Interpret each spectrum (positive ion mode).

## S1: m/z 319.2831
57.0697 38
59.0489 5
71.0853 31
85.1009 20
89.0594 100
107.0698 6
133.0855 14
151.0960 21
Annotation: Putatively Triethylene Glycol Monododecyl Ether (C18H38O4, [M+H]+): C(COCCO)OCCOCCCCCCCCCCCC Chain, branch and double-bond positions are not determined. It comes off at 1796 s.
Assigned peaks: 57.0697 C4H9+; 71.0853 C5H11+; 85.1009 C6H13+; 107.0698 C4H11O3+; 151.0960 C6H15O4+ loss of C12H24

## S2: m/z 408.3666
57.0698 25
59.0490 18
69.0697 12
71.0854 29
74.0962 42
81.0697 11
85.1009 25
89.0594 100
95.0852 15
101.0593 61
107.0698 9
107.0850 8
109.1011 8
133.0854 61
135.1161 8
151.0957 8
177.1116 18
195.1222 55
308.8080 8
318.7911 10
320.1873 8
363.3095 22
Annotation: Composition C22H50NO5+; not identified further. (p = 0.92). It comes off at 1795 s.
Assigned peaks: 57.0698 C4H9+; 59.0490 C3H7O+; 69.0697 C5H9+; 71.0854 C5H11+; 81.0697 C6H9+; 85.1009 C6H13+; 95.0852 C7H11+; 101.0593 C5H9O2+; 107.0698 C4H11O3+; 107.0850 C8H11+; 109.1011 C8H13+; 135.1161 C10H15+; 151.0957 C6H15O4+; 195.1222 C8H19O5+; 363.3095 C20H43O5+ loss of C2H7N

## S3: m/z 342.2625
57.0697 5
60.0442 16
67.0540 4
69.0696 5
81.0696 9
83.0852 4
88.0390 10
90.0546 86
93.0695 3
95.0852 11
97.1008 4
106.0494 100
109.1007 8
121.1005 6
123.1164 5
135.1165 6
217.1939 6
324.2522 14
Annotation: Composition C19H36NO4+; not identified further. (p = 1.00). It comes off at 1795 s.
Assigned peaks: 57.0697 C4H9+; 60.0442 C2H6NO+; 67.0540 C5H7+; 69.0696 C5H9+; 81.0696 C6H9+; 83.0852 C6H11+; 88.0390 C3H6NO2+; 90.0546 C3H8NO2+; 95.0852 C7H11+; 97.1008 C7H13+; 106.0494 C3H8NO3+; 109.1007 C8H13+; 121.1005 C9H13+; 123.1164 C9H15+; 135.1165 C10H15+; 217.1939 C16H25+ loss of C3H11NO4; 324.2522 C19H34NO3+ loss of H2O

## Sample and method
Organism or sample type: Archangium primigenium
MS platform: Orbitrap Fusion
Method: Orbitrap Fusion
Title: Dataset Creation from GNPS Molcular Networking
